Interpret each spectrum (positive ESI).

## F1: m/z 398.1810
229.1224: 213 <C15H17O2+>
257.1175: 289 <C16H17O3+>
271.1333: 221 <C17H19O3+>
275.1282: 225 <C16H19O4+>
285.1125: 269 <C17H17O4+>
289.1436: 224 <C17H21O4+>
299.1281: 218 <C18H19O4+>
303.1233: 351 <C17H19O5+>
317.1388: 538 <C18H21O5+>
321.1338: 246 <C17H21O6+>
331.1180: 290 <C18H19O6+>
335.1495: 447 <C18H23O6+>
345.1334: 411 <C19H21O6+>
345.1706: 286
349.1292: 290 <C18H21O7+>
363.1440: 999 <C19H23O7+>
363.1819: 284
381.1544: 718 <C19H25O8+>
Annotation: Likely formula C19H24O8 ([M+NH4]+, ion C19H28NO8+). Estimated probability 0.98. Eluted at 5.6 min.

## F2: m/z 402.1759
233.1171: 319 <C14H17O3+>
247.0971: 388
261.1125: 474 <C15H17O4+>
275.0917: 355 <C15H15O5+>
279.1229: 342 <C15H19O5+>
289.1074: 542 <C16H17O5+>
307.1177: 711 <C16H19O6+>
317.1018: 341 <C17H17O6+>
321.1334: 610 <C17H21O6+>
325.1282: 354 <C16H21O7+>
335.1126: 707 <C17H19O7+>
339.1440: 561 <C17H23O7+>
349.1278: 542 <C18H21O7+>
349.1653: 402
353.1235: 518 <C17H21O8+>
367.1386: 999 <C18H23O8+>
367.1763: 428
385.1491: 404 <C18H25O9+>
Annotation: Likely formula C18H24O9 ([M+NH4]+, ion C18H28NO9+). Estimated probability 0.99. Eluted at 5.6 min.

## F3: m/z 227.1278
91.0544: 53 <C7H7+>
93.0700: 57 <C7H9+>
99.0442: 59 <C5H7O2+>
107.0856: 69 <C8H11+>
109.0649: 52 <C7H9O+>
119.0856: 49 <C9H11+>
121.1013: 140 <C9H13+>
131.0856: 62 <C10H11+>
145.1013: 205 <C11H13+>
149.0963: 197 <C10H13O+>
163.1119: 287 <C11H15O+>
167.0704: 57 <C9H11O3+>
167.1068: 112 <C10H15O2+>
173.0962: 77 <C12H13O+>
181.1223: 127 <C11H17O2+>
191.1067: 473 <C12H15O2+>
209.1174: 999 <C12H17O3+>
227.1274: 117 <C12H19O4+ (precursor)>
Annotation: Composition C12H19O4+; not identified further. Estimated probability 1.00. Eluted at 5.6 min.

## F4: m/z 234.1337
97.0649: 236 <C6H9O+>
111.0442: 118 <C6H7O2+>
125.0598: 671 <C7H9O2+>
143.0703: 35
153.0547: 999 <C8H9O3+>
157.0861: 282 <C8H13O3+>
185.0809: 498 <C9H13O4+>
Annotation: Likely formula C10H16O5 ([M+NH4]+, ion C10H20NO5+). Estimated probability 0.99. Eluted at 5.6 min.
Structure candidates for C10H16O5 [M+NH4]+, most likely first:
dimethyl 3-acetylhexanedioate, COC(=O)CCC(CC(=O)OC)C(C)=O 7%
dimethyl 4-oxooctanedioate, COC(=O)CCCC(=O)CCC(=O)OC 4%
other 89%

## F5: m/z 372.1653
86.0965: 348
231.1019: 330 <C14H15O3+>
245.1175: 252 <C15H17O3+>
249.1122: 269 <C14H17O4+>
259.0967: 321 <C15H15O4+>
263.1282: 223 <C15H19O4+>
273.1124: 237 <C16H17O4+>
277.1073: 517 <C15H17O5+>
291.1229: 550 <C16H19O5+>
295.1177: 299 <C15H19O6+>
305.1021: 414 <C16H17O6+>
309.1335: 516 <C16H21O6+>
319.1176: 388 <C17H19O6+>
319.1543: 449
323.1129: 373 <C16H19O7+>
337.1281: 999 <C17H21O7+>
337.1650: 484
355.1386: 672 <C17H23O8+>
Annotation: Composition C17H26NO8+; not identified further. Estimated probability 1.00. Eluted at 5.6 min.

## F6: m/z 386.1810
231.1020: 222
245.1173: 306 <C15H17O3+>
259.1331: 180 <C16H19O3+>
263.1282: 185 <C15H19O4+>
273.1124: 334 <C16H17O4+>
277.1076: 188 <C15H17O5+>
277.1435: 186 <C16H21O4+>
287.1281: 225 <C17H19O4+>
291.1229: 415 <C16H19O5+>
305.1385: 468 <C17H21O5+>
309.1336: 227 <C16H21O6+>
319.1180: 378 <C17H19O6+>
323.1489: 408 <C17H23O6+>
333.1334: 522 <C18H21O6+>
337.1284: 320 <C17H21O7+>
351.1066: 205
351.1440: 999 <C18H23O7+>
369.1548: 534 <C18H25O8+>
Annotation: Likely formula C18H24O8 ([M+NH4]+, ion C18H28NO8+). Estimated probability 0.99. Eluted at 5.6 min.

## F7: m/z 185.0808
97.0648: 674 <C6H9O+>
111.0441: 298 <C6H7O2+>
125.0597: 999 <C7H9O2+>
143.0703: 118 <C7H11O3+>
153.0546: 329 <C8H9O3+>
157.0860: 51 <C8H13O3+>
Annotation: Composition C9H13O4+; not identified further. Estimated probability 1.00. Eluted at 5.6 min.

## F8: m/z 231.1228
91.0543: 47 <C7H7+>
93.0700: 101 <C7H9+>
107.0856: 142 <C8H11+>
115.0391: 40
117.0699: 45 <C9H9+>
125.0962: 271 <C8H13O+>
135.0805: 213 <C9H11O+>
153.0911: 999 <C9H13O2+>
167.1068: 117 <C10H15O2+>
181.0860: 354 <C10H13O3+>
199.0965: 108 <C10H15O4+>
Annotation: Likely formula C11H18O5 ([M+H]+, ion C11H19O5+). Estimated probability 0.96. Eluted at 5.6 min.

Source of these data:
Source given for the study: environmental samples
Material: algae extract 5% in marine DOM
Method: laboratory 1
Extract: PPL solid-phase extraction
Title: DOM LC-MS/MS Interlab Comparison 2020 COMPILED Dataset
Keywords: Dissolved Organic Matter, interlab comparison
